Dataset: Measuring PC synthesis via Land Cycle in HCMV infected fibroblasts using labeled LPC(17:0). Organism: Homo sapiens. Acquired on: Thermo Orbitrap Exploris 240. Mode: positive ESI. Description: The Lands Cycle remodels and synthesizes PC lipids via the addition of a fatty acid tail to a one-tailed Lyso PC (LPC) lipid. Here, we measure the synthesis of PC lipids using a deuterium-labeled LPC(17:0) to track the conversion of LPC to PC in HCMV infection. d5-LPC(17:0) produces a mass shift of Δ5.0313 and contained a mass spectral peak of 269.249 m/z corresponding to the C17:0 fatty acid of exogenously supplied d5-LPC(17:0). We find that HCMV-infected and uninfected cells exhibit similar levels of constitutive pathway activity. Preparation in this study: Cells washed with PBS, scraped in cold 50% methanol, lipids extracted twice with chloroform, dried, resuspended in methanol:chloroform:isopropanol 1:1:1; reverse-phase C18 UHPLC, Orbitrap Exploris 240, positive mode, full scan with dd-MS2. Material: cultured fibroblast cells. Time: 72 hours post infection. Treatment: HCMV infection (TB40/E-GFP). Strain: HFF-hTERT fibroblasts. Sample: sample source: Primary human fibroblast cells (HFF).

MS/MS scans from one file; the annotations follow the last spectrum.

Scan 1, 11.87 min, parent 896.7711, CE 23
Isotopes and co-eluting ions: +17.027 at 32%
- 95.0855:24
- 102.1278:112
- 109.1013:22
- 123.1168:20
- 239.2375:22
- 261.2213:24
- 263.2370:28
- 311.2368:23
- 551.5029:286 = C35H67O4+
- 597.4875:128 = C39H65O4+
- 599.5027:1000 = C39H67O4+
- 600.5074:40
- 601.5179:214 = C39H69O4+
- 603.5341:24
- 623.5029:146 = C41H67O4+
- 828.7120:117
- 879.7438:72 = C57H99O6+
Scan 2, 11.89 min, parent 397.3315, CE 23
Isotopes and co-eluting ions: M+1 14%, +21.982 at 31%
- 57.0699:79 = C4H9+
- 71.0854:25 = C5H11+
- 81.0699:72 = C6H9+
- 83.0856:11 = C6H11+
- 85.1011:16 = C6H13+
- 95.0854:25 = C7H11+
- 99.0804:21 = C6H11O+
- 103.0200:8
- 109.1012:10 = C8H13+
- 114.9986:9
- 127.1116:126 = C8H15O+
- 137.1328:13 = C10H17+
- 155.1431:93 = C10H19O+
- 188.8359:9
- 205.9417:10
- 397.3312:1000 = precursor
Scan 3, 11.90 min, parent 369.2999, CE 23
- 57.0699:150 = C4H9+
- 81.0699:118 = C6H9+
- 95.0855:115 = C7H11+
- 109.1012:156 = C8H13+
- 127.1118:220 = C8H15O+
- 135.1168:246 = C10H15+
- 147.1168:360 = C11H15+
- 149.1325:105 = C11H17+
- 161.1325:360 = C12H17+
- 175.1481:121 = C13H19+
- 189.1639:123 = C14H21+
- 215.1798:145
- 233.2265:155 = C17H29+
- 243.2107:182
- 257.2268:112 = C19H29+
- 259.2418:117 = C19H31+
- 287.2739:122 = C21H35+
- 369.3045:1000
Scan 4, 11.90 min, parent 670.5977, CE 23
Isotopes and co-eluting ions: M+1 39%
- 102.1278:1000
- 103.0610:156
- 107.9880:169
- 180.9836:161
- 193.8412:152
- 369.2997:301 = C22H41O4+
- 397.3315:342 = C24H45O4+
- 425.3631:310 = C26H49O4+
- 453.3923:438 = C28H53O4+
- 481.4253:766 = C30H57O4+
- 509.4570:898 = C32H61O4+
Scan 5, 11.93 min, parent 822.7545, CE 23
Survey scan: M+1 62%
- 237.2213:22
- 313.2738:65 = C19H37O3+
- 521.4557:88 = C33H61O4+
- 523.4720:363 = C33H63O4+
- 549.4875:1000 = C35H65O4+
- 550.4897:44
- 551.5030:611 = C35H67O4+
- 552.5071:36
- 577.5190:299 = C37H69O4+
- 579.5338:41 = C37H71O4+
Scan 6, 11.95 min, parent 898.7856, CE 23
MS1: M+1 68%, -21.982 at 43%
- 109.1012:23
- 261.2214:82 = C18H29O+
- 263.2374:45 = C18H31O+
- 265.2527:33
- 317.2478:28
- 339.2896:28
- 551.5024:23
- 577.5182:23
- 597.4874:244 = C39H65O4+
- 599.5029:789 = C39H67O4+
- 600.5059:33
- 601.5181:1000 = C39H69O4+
- 602.5212:31
- 603.5339:457 = C39H71O4+
- 625.5202:50 = C41H69O4+
- 863.7499:23
- 881.7597:84 = C57H101O6+
Scan 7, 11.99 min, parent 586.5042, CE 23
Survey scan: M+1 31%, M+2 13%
- 89.0597:133
- 133.0857:124
- 149.0218:57
- 369.3002:160 = C22H41O4+
- 397.3310:1000 = C24H45O4+
- 425.3618:710 = C26H49O4+
- 488.4305:73 = C28H58NO5+
- 569.4293:100
Scan 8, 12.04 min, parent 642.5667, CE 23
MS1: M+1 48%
- 73.0819:123
- 94.9331:115
- 102.1275:735
- 158.9787:113
- 191.1064:268 = C12H15O2+
- 325.1782:128
- 397.3305:367 = C24H45O4+
- 425.3627:782 = C26H49O4+
- 453.3938:1000 = C28H53O4+
- 481.4250:826 = C30H57O4+
Scan 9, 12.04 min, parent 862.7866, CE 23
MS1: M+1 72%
- 563.5031:1000 = C36H67O4+
- 564.5076:48
- 565.5198:37
- 575.5029:389 = C37H67O4+
- 577.5174:50 = C37H69O4+
- 589.5191:120 = C38H69O4+
- 591.4744:21
- 591.5342:349 = C38H71O4+
- 603.5342:260 = C39H71O4+
- 673.6123:28
Scan 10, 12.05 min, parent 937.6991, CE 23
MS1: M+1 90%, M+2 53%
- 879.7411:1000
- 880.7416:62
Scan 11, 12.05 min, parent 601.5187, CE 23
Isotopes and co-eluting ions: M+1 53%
- 67.0542:17 = C5H7+
- 69.0699:13 = C5H9+
- 81.0699:32 = C6H9+
- 83.0855:16 = C6H11+
- 95.0854:26 = C7H11+
- 97.1010:13 = C7H13+
- 109.1012:23 = C8H13+
- 111.1168:10 = C8H15+
- 121.1012:15 = C9H13+
- 123.1169:19 = C9H15+
- 135.1170:12 = C10H15+
- 137.1323:9 = C10H17+
- 245.2266:9 = C18H29+
- 247.2418:11 = C18H31+
- 263.2370:29 = C18H31O+
- 265.2526:39 = C18H33O+
- 319.2624:11 = C21H35O2+
- 601.5189:1000 = precursor
Scan 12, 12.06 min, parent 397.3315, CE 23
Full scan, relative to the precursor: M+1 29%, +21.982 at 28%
- 57.0699:83 = C4H9+
- 71.0855:33 = C5H11+
- 79.0179:10 = C5H3O+
- 81.0699:105 = C6H9+
- 83.9027:9
- 85.1012:13 = C6H13+
- 95.0854:26 = C7H11+
- 99.0803:25 = C6H11O+
- 107.0797:8
- 109.1012:10 = C8H13+
- 126.0300:9
- 127.1117:120 = C8H15O+
- 137.1322:12 = C10H17+
- 145.1219:15 = C8H17O2+
- 145.1464:8
- 155.1429:109 = C10H19O+
- 182.0769:9
- 397.3310:1000 = precursor
Scan 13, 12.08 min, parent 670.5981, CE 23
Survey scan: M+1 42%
- 102.1278:1000
- 128.0231:154
- 136.9699:178
- 173.9420:169
- 175.1349:178 = C12H17N+•
- 206.9872:161
- 216.1837:158
- 226.2288:164
- 286.0753:186
- 316.7358:168
- 369.2995:254 = C22H41O4+
- 397.3313:389 = C24H45O4+
- 408.9395:217
- 425.3619:554 = C26H49O4+
- 453.3942:383 = C28H53O4+
- 481.4230:873
- 509.4559:963 = C32H61O4+
- 646.5914:221
Scan 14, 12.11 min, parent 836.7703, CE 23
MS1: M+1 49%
- 239.2368:28
- 313.2737:37
- 523.4738:23
- 535.4720:146 = C34H63O4+
- 537.4871:532 = C34H65O4+
- 549.4873:304 = C35H65O4+
- 551.5025:301 = C35H67O4+
- 563.5027:1000 = C36H67O4+
- 564.5094:32
- 565.5192:224 = C36H69O4+
- 577.5182:420 = C37H69O4+
- 578.5251:25
- 579.5352:37
- 591.5341:172 = C38H71O4+
- 651.5297:30
Scan 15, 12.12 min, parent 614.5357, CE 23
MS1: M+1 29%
- 95.9003:78
- 102.1277:131
- 215.9671:83
- 336.8240:77
- 357.0694:194
- 358.0678:109
- 369.2991:203 = C22H41O4+
- 377.2713:74
- 397.3315:380 = C24H45O4+
- 425.3624:1000 = C26H49O4+
- 453.3932:713 = C28H53O4+
- 487.9124:75
- 586.0533:72
Scan 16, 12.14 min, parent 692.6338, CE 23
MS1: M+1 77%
- 79.1136:671
- 81.8729:636
- 90.1120:648
- 93.8558:724
- 181.7981:592
- 199.1190:654
- 289.2812:589
- 313.2481:606
- 369.3514:1000 = C27H45+
- 393.6826:631
Scan 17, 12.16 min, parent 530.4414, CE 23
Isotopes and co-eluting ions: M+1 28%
- 79.9270:138
- 102.8503:125
- 266.1754:370 = C15H24NO3+
- 341.2692:148 = C20H37O4+
- 369.2998:1000 = C22H41O4+
- 482.9708:159
Scan 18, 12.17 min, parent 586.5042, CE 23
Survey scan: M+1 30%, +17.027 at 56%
- 87.0559:68
- 89.0597:173
- 107.1376:83
- 133.0861:302
- 369.2998:320 = C22H41O4+
- 397.3310:993 = C24H45O4+
- 425.3629:1000 = C26H49O4+
- 538.5359:76
- 569.4272:103
Scan 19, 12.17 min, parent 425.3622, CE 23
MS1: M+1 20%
- 52.0449:16
- 57.0698:42 = C4H9+
- 61.9578:15
- 71.0855:22 = C5H11+
- 79.0239:15
- 81.0698:51 = C6H9+
- 83.0739:15
- 85.1013:21 = C6H13+
- 95.0854:36 = C7H11+
- 109.1010:15 = C8H13+
- 127.1118:39 = C8H15O+
- 155.1429:85 = C10H19O+
- 183.1743:54 = C12H23O+
- 425.3624:1000 = precursor
Scan 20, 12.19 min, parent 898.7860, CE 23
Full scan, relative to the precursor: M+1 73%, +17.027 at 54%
- 261.2213:35
- 263.2372:35
- 265.2538:32
- 339.2893:21
- 597.4877:21
- 599.5029:692 = C39H67O4+
- 600.5046:92
- 601.5182:1000 = C39H69O4+
- 602.5250:32
- 603.5336:233 = C39H71O4+
- 830.7286:423
- 831.7327:23
- 881.7612:54 = C57H101O6+

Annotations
1 (896.7711): Ion formula C57H102NO6+; adduct and structure open. Class: Glycerolipids.
2 (397.3315): Ion formula C24H45O4+; adduct and structure open. Class: Fatty Acyls. Possibly formed in the source.
3 (369.2999): Ion formula C22H41O4+; adduct and structure open. Possibly formed in the source.
4 (670.5977): Ion formula C40H80NO6+; adduct and structure open. Class: Glycerolipids.
5 (822.7545): Lipid: TG 48:1 (C51H96O6, [M+NH4]+). Only the total of carbons and double bonds is known.
6 (898.7856): triacylglycerol; TG 54:5; C57H100O6; [M+NH4]+.
7 (586.5042): Best ion formula, uncertain: C34H68NO6+.
8 (642.5667): Ion formula C38H76NO6+; adduct and structure open. Class: Glycerolipids.
9 (862.7866): Level 3: TG 51:2 | C54H100O6 | [M+NH4]+.
10 (937.6991): Not annotated.
11 (601.5187): Ion formula C39H69O4+; adduct and structure open.
12 (397.3315): Ion formula C24H45O4+; adduct and structure open. Class: Fatty Acyls. Possibly formed in the source.
13 (670.5981): Ion formula C40H80NO6+; adduct and structure open. Class: Glycerolipids.
14 (836.7703): Level 3: TG 49:1 | C52H98O6 | [M+NH4]+.
15 (614.5357): C36H72NO6+; most likely C36H68O6 as [M+NH4]+. No structure assigned. Class: Glycerolipids.
16 (692.6338): Level 3: CE 20:3 | C47H78O2 | [M+NH4]+. Double-bond position and branching are not determined.
17 (530.4414): Ion formula C30H60NO6+; adduct and structure open.
18 (586.5042): Best ion formula, uncertain: C34H68NO6+.
19 (425.3622): Ion formula C26H49O4+; adduct and structure open. Possibly formed in the source.
20 (898.7860): [M+NH4]+ of TG 54:5, C57H100O6 (rule-based lipid annotation). Sum composition; the individual chains are not resolved.
